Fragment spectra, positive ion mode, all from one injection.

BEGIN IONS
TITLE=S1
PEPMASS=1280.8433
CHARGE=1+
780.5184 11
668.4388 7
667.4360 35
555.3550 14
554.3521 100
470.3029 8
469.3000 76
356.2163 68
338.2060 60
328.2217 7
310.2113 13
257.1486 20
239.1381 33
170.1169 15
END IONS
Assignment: Unassigned. Retention time: 8.5 min.

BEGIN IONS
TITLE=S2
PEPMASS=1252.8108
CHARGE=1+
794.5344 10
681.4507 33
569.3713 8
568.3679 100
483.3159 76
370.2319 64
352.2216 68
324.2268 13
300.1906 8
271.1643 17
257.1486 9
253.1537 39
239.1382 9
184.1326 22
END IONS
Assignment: No annotation. Retention time: 8.3 min.

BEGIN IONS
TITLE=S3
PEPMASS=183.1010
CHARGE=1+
183.1012 100 C10H15O3+ (precursor)
167.0700 4 C9H11O3+ (CH4 lost)
165.0906 12 C10H13O2+ (H2O lost)
141.0543 54 C7H9O3+ (C3H6 lost)
139.0751 7 C8H11O2+ (C2H4O lost)
137.0958 3 C9H13O+ (CH2O2 lost)
125.0595 6 C7H9O2+ (C3H6O lost)
123.0801 4 C8H11O+ (C2H4O2 lost)
123.0437 15 C7H7O2+ (C3H8O lost)
111.0438 7 C6H7O2+ (C4H8O lost)
95.0853 3 C7H11+ (C3H4O3 lost)
95.0489 5 C6H7O+ (C4H8O2 lost)
93.0697 3 C7H9+ (C3H6O3 lost)
72.0807 3
END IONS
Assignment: Likely formula C10H14O3 ([M+H]+, ion C10H15O3+). (p = 0.92). Retention time: 8.2 min.

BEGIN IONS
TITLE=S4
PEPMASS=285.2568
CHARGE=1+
285.2569 100 C21H33+ (precursor)
215.1789 14 C16H23+ (C5H10 lost)
189.1634 18 C14H21+ (C7H12 lost)
175.1477 22 C13H19+
163.1476 13 C12H19+
161.1320 20 C12H17+
149.1321 16 C11H17+
135.1165 16 C10H15+
123.1165 16
121.1009 18
109.1009 23 C8H13+
107.0853 15 C8H11+
95.0853 26 C7H11+
81.0697 24 C6H9+
END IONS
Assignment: The ion is C21H33+. Likely class: Steroids and steroid derivatives. (p = 1.00). Retention time: 8.1 min.

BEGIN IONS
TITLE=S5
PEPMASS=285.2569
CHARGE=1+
285.2568 100 C21H33+ (precursor)
229.1944 11 C17H25+ (C4H8 lost)
189.1633 15 C14H21+ (C7H12 lost)
175.1476 19 C13H19+
163.1476 12 C12H19+
161.1320 17 C12H17+
149.1321 14 C11H17+
135.1165 12 C10H15+
123.1165 12
121.1009 14
109.1009 20 C8H13+
107.0853 13 C8H11+
95.0853 22 C7H11+
81.0697 19 C6H9+
END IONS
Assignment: The ion is C21H33+. Likely class: Steroids and steroid derivatives. (p = 1.00). Retention time: 8.5 min.
Possible structures (probability): pregnanediol, CC(O)C1CCC2C3CCC4CC(O)CCC4(C)C3CCC12C as [M+H-2H2O]+: 23%; 5alpha-pregnene-3beta-ol, C=CC1CCC2C3CCC4CC(O)CCC4(C)C3CCC12C as [M+H-H2O]+: 4%; none of these: 73%

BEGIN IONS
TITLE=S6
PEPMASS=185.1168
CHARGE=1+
185.1168 77 C10H17O3+ (precursor)
167.1062 60 C10H15O2+ (H2O lost)
149.0957 20 C10H13O+ (2 H2O lost)
139.1114 8 C9H15O+ (CH2O2 lost)
139.0750 6 C8H11O2+ (C2H6O lost)
125.0593 14 C7H9O2+ (C3H8O lost)
123.1165 31
122.1042 6
121.1009 97
95.0853 8 C7H11+ (C3H6O3 lost)
93.0697 22 C7H9+ (C3H8O3 lost)
81.0697 100 C6H9+
79.0540 13 C6H7+
67.0542 27 C5H7+
END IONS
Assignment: Likely formula C10H16O3 ([M+H]+, ion C10H17O3+). (p = 0.94). Retention time: 8.4 min.

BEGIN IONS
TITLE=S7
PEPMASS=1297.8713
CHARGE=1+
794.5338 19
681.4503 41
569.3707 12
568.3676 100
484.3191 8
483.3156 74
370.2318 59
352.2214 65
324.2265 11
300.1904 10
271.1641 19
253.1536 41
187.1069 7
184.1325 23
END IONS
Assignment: Unknown. Retention time: 8.2 min.

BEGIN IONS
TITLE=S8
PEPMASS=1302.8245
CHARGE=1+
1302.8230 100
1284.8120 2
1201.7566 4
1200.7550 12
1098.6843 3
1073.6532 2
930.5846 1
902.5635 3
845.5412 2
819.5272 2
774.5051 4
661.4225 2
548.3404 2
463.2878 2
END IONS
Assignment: Unknown. Retention time: 8.4 min.

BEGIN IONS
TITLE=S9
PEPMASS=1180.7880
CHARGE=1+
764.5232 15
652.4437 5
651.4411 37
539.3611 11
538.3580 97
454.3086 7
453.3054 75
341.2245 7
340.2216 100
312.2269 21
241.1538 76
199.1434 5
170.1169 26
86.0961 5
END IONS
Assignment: No annotation. Retention time: 8.3 min.

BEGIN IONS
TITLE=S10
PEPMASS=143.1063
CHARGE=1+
143.1063 20 C8H15O2+ (precursor)
125.0958 47 C8H13O+ (H2O lost)
107.0853 53 C8H11+ (2 H2O lost)
97.1010 24 C7H13+ (CH2O2 lost)
85.0646 56 C5H9O+ (C3H6O lost)
83.0853 12 C6H11+ (C2H4O2 lost)
83.0489 10 C5H7O+ (C3H8O lost)
81.0697 5 C6H9+ (C2H6O2 lost)
73.0646 15 C4H9O+ (C4H6O lost)
71.0490 100 C4H7O+ (C4H8O lost)
69.0334 8 C4H5O+ (C4H10O lost)
67.0542 4 C5H7+ (C3H8O2 lost)
57.0700 9 C4H9+ (C4H6O2 lost)
55.0544 12 C4H7+ (C4H8O2 lost)
END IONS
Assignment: Likely formula C8H14O2 ([M+H]+, ion C8H15O2+). (p = 0.89). Retention time: 8.1 min.

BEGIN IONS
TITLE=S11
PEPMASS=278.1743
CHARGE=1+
278.1743 100 C16H24NO3+ (precursor)
208.0963 4 C11H14NO3+ (C5H10 lost)
182.0807 3 C9H12NO3+ (C7H12 lost)
154.0494 6 C7H8NO3+
140.0338 16 C6H6NO3+
123.1165 2
109.1009 4 C8H13+
107.0853 2 C8H11+
97.1010 3 C7H13+
95.0853 5 C7H11+
93.0697 2 C7H9+
81.0697 5 C6H9+
69.0698 2 C5H9+
67.0542 3 C5H7+
END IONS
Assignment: Likely formula C16H23NO3 ([M+H]+, ion C16H24NO3+). (p = 0.90). Retention time: 8.5 min.
Possible structures for C16H23NO3 [M+H]+ (probability): Cordypyridone B, C=CC1(C)CC(C)CC(C)C1c1c(O)ccn(O)c1=O: 33%; CC1CC(C)C2c3c(ccn(O)c3=O)OC(C)C2(C)C1: 16%; C=CCC1CC(C)CC(C)C1c1c(O)ccn(O)c1=O: 12%; Hypocrellutin A, CC1CC(C)C2c3c(ccn(O)c3=O)OC(C)(C1)C2C: 10%; none of these: 29%

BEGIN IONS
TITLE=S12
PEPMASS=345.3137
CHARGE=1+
345.3140 41 C24H41O+ (precursor)
177.1634 37 C13H21+
163.1477 22 C12H19+
149.1322 53 C11H17+
135.1165 44 C10H15+
127.1115 14 C8H15O+
123.1165 37
121.1009 40
109.1010 79 C8H13+
107.0853 31 C8H11+
95.0853 100 C7H11+
93.0697 17 C7H9+
81.0697 47 C6H9+
69.0698 13 C5H9+
END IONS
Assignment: The ion is C24H41O+. (p = 0.97). Retention time: 8.1 min.

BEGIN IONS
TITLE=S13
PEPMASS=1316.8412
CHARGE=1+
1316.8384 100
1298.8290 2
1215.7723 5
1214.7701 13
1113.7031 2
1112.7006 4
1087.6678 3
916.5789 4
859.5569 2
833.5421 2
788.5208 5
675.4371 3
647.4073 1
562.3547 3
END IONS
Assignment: Unassigned. Retention time: 8.5 min.

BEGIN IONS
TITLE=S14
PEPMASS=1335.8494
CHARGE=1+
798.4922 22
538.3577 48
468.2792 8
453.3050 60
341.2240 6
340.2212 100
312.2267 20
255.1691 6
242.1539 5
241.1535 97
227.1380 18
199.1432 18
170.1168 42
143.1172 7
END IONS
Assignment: Unassigned. Retention time: 8.3 min.

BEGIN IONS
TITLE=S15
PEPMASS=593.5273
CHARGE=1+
177.1633 25 C13H21+
163.1476 40 C12H19+
153.1269 31 C10H17O+
149.1321 57 C11H17+
135.1165 60 C10H15+
127.1114 31 C8H15O+
123.1165 45
121.1008 47
109.1009 93 C8H13+
107.0852 48 C8H11+
95.0853 100 C7H11+
93.0697 27 C7H9+
85.0645 30 C5H9O+
81.0697 64 C6H9+
END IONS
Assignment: Ion formula probably C41H69O2+. (p = 0.53). Retention time: 8.5 min.

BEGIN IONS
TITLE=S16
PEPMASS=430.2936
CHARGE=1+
430.2936 10 C26H40NO4+ (precursor)
413.2866 12
412.2833 74 C26H38NO3+ (H2O lost)
394.2728 17 C26H36NO2+ (2 H2O lost)
358.2365 11 C22H32NO3+ (*C1C=CC2CC(C)CC(C)C2C1C(=O)c1c(O)c(C(C)CC)n(C)c1O)
340.2260 11 C22H30NO2+ (C4H10O2 lost)
316.2260 7 C20H30NO2+
215.1101 6
214.1068 100 C10H16NO4+
196.0964 8 C10H14NO3+ (*C(=O)c1c(O)c(C(C)CC)n(C)c1O)
182.1171 26 C10H16NO2+
170.1171 28 C9H16NO2+ (*c1c(O)c(C(C)CC)n(C)c1O)
163.1477 6 C12H19+
161.1320 10 C12H17+
END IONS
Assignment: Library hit: CCC(C)c1c(O)c(C(=O)C2C3C(C)CC(C)CC3C=CC2C2(C)OC2C)c(O)n1C; C26H39NO4; [M+H]+. Retention time: 8.2 min.

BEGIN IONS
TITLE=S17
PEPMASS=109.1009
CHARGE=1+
109.1009 100 C8H13+ (precursor)
107.0853 4
82.0730 1
81.0697 24 C6H9+ (C2H4 lost)
79.0540 2
69.0698 3
68.0575 3
67.0542 80 C5H7+ (C3H6 lost)
65.0386 1
55.0544 5 C4H7+ (C4H6 lost)
53.0388 1
END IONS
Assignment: The ion is C8H13+. (p = 1.00) Possibly an in-source product of S15. Retention time: 8.4 min.

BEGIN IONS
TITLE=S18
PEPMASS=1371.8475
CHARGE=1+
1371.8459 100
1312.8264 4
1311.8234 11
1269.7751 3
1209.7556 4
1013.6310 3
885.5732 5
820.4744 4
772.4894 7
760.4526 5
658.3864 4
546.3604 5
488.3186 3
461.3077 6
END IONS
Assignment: No annotation. Retention time: 8.4 min.

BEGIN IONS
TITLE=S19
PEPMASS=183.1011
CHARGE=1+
183.1011 100 C10H15O3+ (precursor)
167.0698 4 C9H11O3+ (CH4 lost)
165.0905 12 C10H13O2+ (H2O lost)
141.9830 5
141.0542 55 C7H9O3+ (C3H6 lost)
139.0750 7 C8H11O2+ (C2H4O lost)
125.0594 6 C7H9O2+ (C3H6O lost)
123.0800 3 C8H11O+ (C2H4O2 lost)
123.0436 16 C7H7O2+ (C3H8O lost)
118.9670 5
111.0437 7 C6H7O2+ (C4H8O lost)
95.0853 3 C7H11+ (C3H4O3 lost)
95.0489 4 C6H7O+ (C4H8O2 lost)
67.0542 3 C5H7+
END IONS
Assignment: Likely formula C10H14O3 ([M+H]+, ion C10H15O3+). (p = 0.92). Retention time: 8.4 min.

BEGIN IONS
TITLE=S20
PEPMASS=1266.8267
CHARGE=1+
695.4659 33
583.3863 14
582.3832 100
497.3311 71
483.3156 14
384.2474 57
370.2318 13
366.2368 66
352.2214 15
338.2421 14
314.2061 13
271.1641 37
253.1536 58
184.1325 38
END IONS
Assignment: No annotation. Retention time: 8.3 min.

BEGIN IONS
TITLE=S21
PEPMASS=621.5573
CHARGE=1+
163.1476 37 C12H19+
161.1320 27 C12H17+
149.1321 53 C11H17+
137.1321 25 C10H17+
135.1164 49 C10H15+
133.1008 25 C10H13+
123.1165 49
121.1008 61
109.1009 82 C8H13+
107.0852 43 C8H11+
95.0853 100 C7H11+
93.0696 31 C7H9+
81.0697 91 C6H9+
69.0698 25 C5H9+
END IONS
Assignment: Formula only (level 4): ion C43H73O2+; adduct uncertain. Retention time: 8.3 min.

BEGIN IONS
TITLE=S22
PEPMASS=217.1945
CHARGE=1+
217.1945 100 C16H25+ (precursor)
161.1320 26 C12H17+ (C4H8 lost)
147.1164 17 C11H15+ (C5H10 lost)
135.1165 14 C10H15+ (C6H10 lost)
133.1008 7 C10H13+ (C6H12 lost)
123.1165 11
121.1009 24
119.0853 6 C9H11+ (C7H14 lost)
109.1009 23 C8H13+
107.0853 20 C8H11+
105.0696 6 C8H9+
95.0853 20 C7H11+
93.0696 6 C7H9+
81.0697 12 C6H9+
END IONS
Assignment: The ion is C16H25+. (p = 1.00). Retention time: 8.4 min.

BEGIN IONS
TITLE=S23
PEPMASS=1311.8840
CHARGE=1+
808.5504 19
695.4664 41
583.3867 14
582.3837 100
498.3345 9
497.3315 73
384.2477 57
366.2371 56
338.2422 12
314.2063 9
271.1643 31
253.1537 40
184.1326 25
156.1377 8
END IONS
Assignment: No annotation. Retention time: 8.4 min.

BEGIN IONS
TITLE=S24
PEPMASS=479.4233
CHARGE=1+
479.4223 95 C34H55O+ (precursor)
175.1478 30 C13H19+
163.1477 53 C12H19+
161.1320 40 C12H17+
149.1321 65 C11H17+
147.1164 37 C11H15+
135.1165 50 C10H15+
133.1009 32 C10H13+
123.1165 48
121.1009 58
109.1009 73 C8H13+
107.0853 48 C8H11+
95.0853 100 C7H11+
81.0697 69 C6H9+
END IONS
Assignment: Level 3: related to the [M+H-2H2O]+ ion of Protopanaxadiol, CC(C)=CCCC(C)(O)C1CCC2(C)C1C(O)CC1C3(C)CCC(O)C(C)(C)C3CCC12C, with +C4H6 (+54.0470 Da). Ion formula C34H55O+. Treat the relationship as a lead only. Retention time: 8.3 min.

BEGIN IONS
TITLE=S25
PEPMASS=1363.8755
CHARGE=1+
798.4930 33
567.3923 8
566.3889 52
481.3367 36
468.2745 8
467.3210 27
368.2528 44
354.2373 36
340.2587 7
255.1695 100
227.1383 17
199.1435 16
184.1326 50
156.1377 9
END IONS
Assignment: Not annotated. Retention time: 8.6 min.

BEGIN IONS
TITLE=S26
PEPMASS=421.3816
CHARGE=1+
421.3817 100 C31H49+ (precursor)
163.1476 24 C12H19+
161.1321 28 C12H17+
159.1164 21 C12H15+
149.1321 36 C11H17+
147.1164 25 C11H15+
135.1165 30 C10H15+
123.1165 32
121.1009 37
119.0852 21 C9H11+
109.1009 54 C8H13+
107.0853 33 C8H11+
95.0853 70 C7H11+
81.0697 59 C6H9+
END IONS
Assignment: The ion is C31H49+. (p = 0.91). Retention time: 8.4 min.

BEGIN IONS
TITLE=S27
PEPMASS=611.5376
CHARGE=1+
593.5278 31 C41H69O2+ (H2O lost)
203.1790 28 C15H23+
163.1477 46 C12H19+
153.1270 31 C10H17O+
149.1322 63 C11H17+
135.1165 58 C10H15+
127.1115 39 C8H15O+
123.1165 53
121.1009 47
109.1010 95 C8H13+
107.0853 46 C8H11+
95.0853 100 C7H11+
85.0646 28 C5H9O+
81.0697 63 C6H9+
END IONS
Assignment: C41H71O3+ fits the precursor and fragments; [M+H]+ of C41H70O3. Structure not assigned. Retention time: 8.3 min.

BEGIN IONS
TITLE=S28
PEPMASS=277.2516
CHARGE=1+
277.2517 31 C19H33O+ (precursor)
259.2413 39 C19H31+ (H2O lost)
191.1789 18 C14H23+ (C5H10O lost)
149.1321 25 C11H17+
137.1322 25 C10H17+
135.1165 24 C10H15+
127.1114 20 C8H15O+
123.1165 40
121.1009 19
111.1165 22 C8H15+
109.1009 100 C8H13+
95.0853 75 C7H11+
81.0697 67 C6H9+
71.0490 19 C4H7O+
END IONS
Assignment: The ion is C19H33O+. (p = 1.00). Retention time: 8.1 min.

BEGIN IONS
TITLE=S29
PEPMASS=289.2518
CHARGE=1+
289.2518 60 C20H33O+ (precursor)
271.2413 39 C20H31+ (H2O lost)
203.1790 99 C15H23+ (C5H10O lost)
149.1321 100 C11H17+
147.1165 37 C11H15+
127.1114 60 C8H15O+
123.1165 38
121.1009 75
109.1010 83 C8H13+
107.0853 61 C8H11+
95.0853 55 C7H11+
93.0697 40 C7H9+
81.0697 39 C6H9+
71.0490 37 C4H7O+
END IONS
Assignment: The ion is C20H33O+. (p = 1.00). Retention time: 8.1 min.

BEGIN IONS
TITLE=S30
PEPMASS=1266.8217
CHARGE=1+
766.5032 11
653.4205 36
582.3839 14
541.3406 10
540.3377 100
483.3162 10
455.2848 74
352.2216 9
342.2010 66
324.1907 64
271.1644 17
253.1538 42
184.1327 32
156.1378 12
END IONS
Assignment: No annotation. Retention time: 8.1 min.

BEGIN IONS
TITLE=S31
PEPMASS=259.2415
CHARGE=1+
259.2414 100 C19H31+ (precursor)
203.1790 20 C15H23+ (C4H8 lost)
189.1634 18 C14H21+ (C5H10 lost)
177.1634 19 C13H21+ (C6H10 lost)
163.1477 32 C12H19+ (C7H12 lost)
149.1321 49 C11H17+
135.1165 29 C10H15+
123.1165 22
121.1009 25
109.1010 35 C8H13+
107.0853 20 C8H11+
95.0853 38 C7H11+
81.0697 25 C6H9+
69.0698 15 C5H9+
END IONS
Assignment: The ion is C19H31+. (p = 1.00). Retention time: 8.5 min.

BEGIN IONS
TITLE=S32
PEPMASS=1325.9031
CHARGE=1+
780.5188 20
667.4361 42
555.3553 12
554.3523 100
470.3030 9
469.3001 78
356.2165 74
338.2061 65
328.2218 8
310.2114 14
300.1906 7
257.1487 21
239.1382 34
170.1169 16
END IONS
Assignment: No annotation. Retention time: 8.5 min.

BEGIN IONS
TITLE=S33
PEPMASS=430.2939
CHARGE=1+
430.2937 12 C26H40NO4+ (precursor)
413.2866 14
412.2833 80 C26H38NO3+ (H2O lost)
394.2728 17 C26H36NO2+ (2 H2O lost)
358.2367 12 C22H32NO3+ (*C1C=CC2CC(C)CC(C)C2C1C(=O)c1c(O)c(C(C)CC)n(C)c1O)
340.2260 11 C22H30NO2+ (C4H10O2 lost)
316.2258 6 C20H30NO2+
214.1068 100 C10H16NO4+
196.1329 6 C11H18NO2+
196.0962 8 C10H14NO3+ (*C(=O)c1c(O)c(C(C)CC)n(C)c1O)
182.1172 27 C10H16NO2+
170.1171 30 C9H16NO2+ (*c1c(O)c(C(C)CC)n(C)c1O)
163.1476 6 C12H19+
161.1320 10 C12H17+
END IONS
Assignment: C26H39NO4, [M+H]+, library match (level 2). SMILES CCC(C)c1c(O)c(C(=O)C2C3C(C)CC(C)CC3C=CC2C2(C)OC2C)c(O)n1C. Retention time: 8.6 min.

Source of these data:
Source: Alternaria
Acquired on: Q Exactive
Study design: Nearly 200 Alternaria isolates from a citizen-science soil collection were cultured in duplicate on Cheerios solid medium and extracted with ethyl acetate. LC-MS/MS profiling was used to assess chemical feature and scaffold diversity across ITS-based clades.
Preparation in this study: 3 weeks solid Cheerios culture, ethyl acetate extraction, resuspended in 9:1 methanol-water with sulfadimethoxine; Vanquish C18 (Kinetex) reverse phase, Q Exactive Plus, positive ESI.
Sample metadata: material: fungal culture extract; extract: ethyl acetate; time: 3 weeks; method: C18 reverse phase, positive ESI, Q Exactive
Study: Chemical and Genetic Fungal Diversity
Keywords: LCMS, ALTERNARIA
